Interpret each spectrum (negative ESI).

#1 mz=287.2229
59.0136,0.7 [C2H3O2-];
96.9599,0.5;
113.0971,1.7 [C7H13O-];
127.1129,2.8 [C8H15O-];
141.1284,0.9 [C9H17O-];
143.1078,1.0 [C8H15O2-];
239.2017,1.2 [C15H27O2- (loss of CH4O2)];
241.2173,2.0 [C15H29O2- (loss of CH2O2)];
269.2127,3.2 [C16H29O3- (loss of H2O)];
285.2072,1.9;
287.2228,100.0 [C16H31O4- precursor]
Assignment: Composition C16H31O4-; not identified further. Estimated probability 1.00. CE 27.5.

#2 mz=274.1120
59.0139,3.0;
116.9284,6.6;
196.1343,100.0 [C11H18NO2- (loss of CH2O2S)];
240.1243,30.8 [C12H18NO4- (loss of H2S)];
274.1116,12.7 [C12H20NO4S- precursor]
Assignment: Ion C12H20NO4S-, likely [M-H]- of C12H21NO4S; structure open. Estimated probability 0.96. CE 27.5.

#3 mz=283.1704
107.0502,94.8 [C7H7O-];
163.1129,100.0 [C11H15O-];
283.1705,62.3 [C19H23O2- precursor]
Assignment: Ion C19H23O2-, likely [M-H]- of C19H24O2; structure open. Estimated probability 1.00. CE 27.5.
Candidates for C19H24O2 [M-H]-, with the chance of each: Cc1ccc(O)c(Cc2cc(C)cc(C(C)(C)C)c2O)c1, p=39%; 3-butyl-2-[(2-hydroxy-5-methylphenyl)methyl]-4-methylphenol, CCCCc1c(C)ccc(O)c1Cc1cc(C)ccc1O, p=3%; none of these, p=58%

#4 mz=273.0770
143.0501,5.2 [C10H7O-];
171.0451,32.4 [C11H7O2-];
187.0399,10.4 [C11H7O3- (loss of C4H6O2)];
198.0320,5.4;
199.0401,24.5 [C12H7O3- (loss of C3H6O2)];
215.0351,21.6 [C12H7O4- (loss of C3H6O)];
226.0270,3.3;
229.0506,3.4;
243.0298,62.4 [C13H7O5- (loss of C2H6)];
257.0457,4.3 [C14H9O5- (loss of CH4)];
258.0533,100.0 [C14H10O5-•];
273.0770,58.2 [C15H13O5- precursor]
Assignment: Composition C15H13O5-; not identified further. Estimated probability 1.00. CE 27.5.

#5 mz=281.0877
55.0187,4.2 [C3H3O-];
57.0346,15.5 [C3H5O-];
59.0138,41.6 [C2H3O2-];
71.0138,63.3 [C3H3O2-];
83.0137,4.9 [C4H3O2-];
85.0294,86.3 [C4H5O2-];
87.0087,28.0 [C3H3O3-];
89.0243,4.5 [C3H5O3-];
95.0137,4.5 [C5H3O2-];
96.9593,2.8;
101.0242,10.1 [C4H5O3-];
102.0558,11.1;
108.9016,2.8;
110.8987,4.7;
113.0245,88.7 [C5H5O3-];
128.0352,10.0;
129.0191,4.5 [C5H5O4-];
131.0460,8.3;
146.0457,11.2;
205.0718,3.5;
221.0661,9.6 [C8H13O7- (loss of C2H4O2)];
281.0876,100.0 [C10H17O9- precursor]
Assignment: Composition C10H17O9-; not identified further. Estimated probability 1.00. CE 27.5.

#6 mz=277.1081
59.0137,3.3;
95.0503,2.6;
96.9600,11.9;
105.0345,12.6 [C7H5O-];
132.0217,6.3;
133.0295,100.0 [C8H5O2-];
134.0375,6.4;
137.0244,2.4;
160.0165,16.9;
175.0402,11.7 [C10H7O3-];
177.0193,20.9 [C9H5O4-];
178.0269,4.4;
262.0847,78.7 [C14H14O5-•];
277.1081,64.2 [C15H17O5- precursor]
Assignment: Ion C15H17O5-, likely [M-H]- of C15H18O5; structure open. Likely class: Cinnamic acids and derivatives. Estimated probability 0.99. CE 27.5.

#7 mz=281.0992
59.0139,15.5 [C2H3O2-];
61.9884,100.0;
88.0402,2.1;
218.1039,3.3
Assignment: Composition C9H17N2O8-; not identified further. Estimated probability 0.96. CE 27.5.

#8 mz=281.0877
57.0346,15.2 [C3H5O-];
59.0139,29.2 [C2H3O2-];
67.0188,2.4;
71.0138,65.1 [C3H3O2-];
83.0138,5.6 [C4H3O2-];
85.0295,82.1 [C4H5O2-];
87.0087,32.0 [C3H3O3-];
95.0139,7.5 [C5H3O2-];
101.0244,2.1;
103.0035,4.5 [C3H3O4-];
103.9202,4.2;
111.0090,4.4 [C5H3O3-];
113.0245,94.6 [C5H5O3-];
124.8912,9.1;
129.0191,4.0 [C5H5O4-];
139.0037,2.3;
148.9012,7.3;
164.8958,5.3;
205.0723,6.3 [C8H13O6- (loss of C2H4O3)];
218.9058,2.3;
249.0615,4.3 [C9H13O8- (loss of CH4O)];
281.0879,100.0 [C10H17O9- precursor]
Assignment: Ion C10H17O9-, likely [M-H]- of C10H18O9; structure open. Estimated probability 0.98. CE 27.5.

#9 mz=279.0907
96.9600,100.0 [HO4S-];
199.1344,14.3 [C11H19O3- (loss of SO3)];
279.0907,45.7 [C11H19O6S- precursor]
Assignment: Ion C11H19O6S-, likely [M-H]- of C11H20O6S; structure open. Estimated probability 0.99. CE 27.5.

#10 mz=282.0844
107.0363,4.6 [C4H3N4-];
108.0203,5.7 [C4H2N3O-];
126.0309,11.4 [C4H4N3O2-];
130.0872,3.4;
133.0155,36.5;
150.0421,100.0 [C5H4N5O- (*n1cnc2c(=O)nc(N)[nH]c21)];
282.0846,22.3 [C10H12N5O5- precursor]
Assignment: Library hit: Guanosine; C10H13N5O5; [M-H]-; Nc1nc(=O)c2ncn(C3OC(CO)C(O)C3O)c2[nH]1. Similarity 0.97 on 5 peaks. CE 27.5.

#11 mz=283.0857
59.0137,3.7;
96.9600,100.0 [HO4S-];
157.1237,4.3 [C9H17O2-];
203.1294,8.3 [C10H19O4- (loss of SO3)];
283.0860,21.1 [C10H19O7S- precursor]
Assignment: Ion C10H19O7S-, likely [M-H]- of C10H20O7S; structure open. Estimated probability 0.99. CE 27.5.

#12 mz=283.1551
59.0138,100.0 [C2H3O2-];
205.1235,3.0
Assignment: Composition C15H23O5-; not identified further. Estimated probability 1.00. CE 27.5.

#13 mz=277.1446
59.0138,5.0 [C2H3O2-];
91.0191,4.6;
120.0216,5.5;
121.0294,100.0 [C7H5O2-];
136.0162,4.3;
277.1445,45.0 [C16H21O4- precursor]
Assignment: Ion C16H21O4-, likely [M-H]- of C16H22O4; structure open. Likely class: Benzene and substituted derivatives. Estimated probability 0.97. CE 27.5.
Candidates for C16H22O4 [M-H]-, with the chance of each: Mono(2-ethylhexyl) terephthalate, CCCCC(CC)COC(=O)c1ccc(C(=O)O)cc1, p=23%; 3-(2-ethylhexoxycarbonyl)benzoic acid, CCCCC(CC)COC(=O)c1cccc(C(=O)O)c1, p=13%; 4-(6-methylheptoxycarbonyl)benzoic acid, CC(C)CCCCCOC(=O)c1ccc(C(=O)O)cc1, p=4%; none of these, p=60%

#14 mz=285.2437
211.2067,2.0;
237.2225,5.4 [C16H29O- (loss of CH4O2)];
239.2382,73.5 [C16H31O- (loss of CH2O2)];
240.2418,1.8;
267.2342,2.0;
285.2438,100.0 [C17H33O3- precursor]
Assignment: Composition C17H33O3-; not identified further. Estimated probability 1.00. CE 27.5.

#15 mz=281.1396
59.0139,100.0 [C2H3O2-];
179.1076,2.2 [C11H15O2-];
206.0947,3.9;
221.1186,11.2 [C13H17O3- (loss of C2H4O2)]
Assignment: Level 2: 1-[4,5-bis(hydroxymethyl)-3-methoxy-2-methylphenoxy]-3-methylbutane-2,3-diol | C15H24O6 | [M-H-H2O]- | COc1c(C)c(OCC(O)C(C)(C)O)cc(CO)c1CO. CE 27.5.

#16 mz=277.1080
59.0138,11.9 [C2H3O2-];
92.1237,3.0;
105.0345,14.1 [C7H5O-];
127.0400,3.3;
132.0215,2.5;
133.0294,100.0 [C8H5O2-];
134.0373,24.0 [C8H6O2-•];
137.0242,6.9 [C7H5O3-];
149.0611,6.5 [C9H9O2-];
160.0166,9.1;
175.0396,7.6 [C10H7O3-];
177.0193,14.9 [C9H5O4-];
178.0269,22.2 [C9H6O4-•];
193.0501,17.3 [C10H9O4- (loss of C5H8O)];
262.0571,3.0;
262.0848,77.0 [C14H14O5-•];
277.1080,71.3 [C15H17O5- precursor]
Assignment: Ion C15H17O5-, likely [M-H]- of C15H18O5; structure open. Estimated probability 0.99. CE 27.5.

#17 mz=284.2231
59.0138,11.2 [C2H3O2-];
61.9883,9.9;
74.0247,100.0 [C2H4NO2-];
240.2326,5.0 [C15H30NO- (loss of CO2)];
284.2233,46.9 [C16H30NO3- precursor]
Assignment: [M-H]- of C16H31NO3: Gly-C14:0, CCCCCCCCCCCCCC(=O)NCC(=O)O, or an isomer much like it. Estimated probability 0.92. CE 27.5.
Candidates for C16H31NO3 [M-H]-, with the chance of each: Gly-C14:0, CCCCCCCCCCCCCC(=O)NCC(=O)O, p=92%; none of these, p=8%

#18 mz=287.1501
59.0139,100.0 [C2H3O2-];
207.1392,2.5;
209.1185,7.9 [C12H17O3- (loss of C2H6O3)];
225.1496,4.1 [C13H21O3- (loss of CH2O3)];
227.1291,37.0 [C12H19O4- (loss of C2H4O2)];
269.1394,11.2 [C14H21O5- (loss of H2O)];
287.1502,69.5 [C14H23O6- precursor]
Assignment: Composition C14H23O6-; not identified further. Estimated probability 1.00. CE 27.5.

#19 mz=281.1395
57.0345,23.0 [C3H5O-];
59.0139,79.9 [C2H3O2-];
71.0138,7.0 [C3H3O2-];
83.0503,17.8 [C5H7O-];
87.0087,20.5 [C3H3O3-];
95.0501,5.8 [C6H7O-];
96.9601,15.0;
101.0243,6.2 [C4H5O3-];
111.0451,7.2 [C6H7O2-];
121.0660,12.9 [C8H9O-];
123.0816,32.7 [C8H11O-];
137.0971,5.6 [C9H13O-];
139.0767,9.7 [C8H11O2-];
145.1025,5.8 [C11H13-];
169.1027,5.2 [C13H13-];
171.1179,45.3 [C13H15-];
189.1288,13.6 [C13H17O- (loss of C2H4O4)];
201.1288,11.5 [C14H17O- (loss of CH4O4)];
207.1389,9.8 [C13H19O2- (loss of C2H2O3)];
219.1396,6.3 [C14H19O2- (loss of CH2O3)];
237.1499,47.5 [C14H21O3- (loss of CO2)];
281.1396,100.0 [C15H21O5- precursor]
Assignment: Ion C15H21O5-, likely [M-H]- of C15H22O5; structure open. Likely class: Prenol lipids. Estimated probability 0.98. CE 27.5.
Candidates for C15H22O5 [M-H]-, with the chance of each: CC(C=CC1(O)C2(C)COC1(C)CC(O)C2)=CC(=O)O, p=43%; CC(C=CC1CC2(CO2)CC(CC(=O)O)O1)=CCCO, p=9%; none of these, p=48%

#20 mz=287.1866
59.0139,11.3 [C2H3O2-];
197.1900,1.8;
207.1754,5.3 [C14H23O- (loss of CH4O4)];
223.1710,1.3;
225.1860,26.1 [C14H25O2- (loss of CH2O3)];
241.1808,51.5 [C14H25O3- (loss of CH2O2)];
269.1759,2.5 [C15H25O4- (loss of H2O)];
287.1866,100.0 [C15H27O5- precursor]
Assignment: Composition C15H27O5-; not identified further. Estimated probability 1.00. CE 27.5.

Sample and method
Study organism: Triticum aestivum
Acquired on: Q Exactive
Data set: Reference metabolome of Triticum aestivum, several tissues, redundant spectra removed
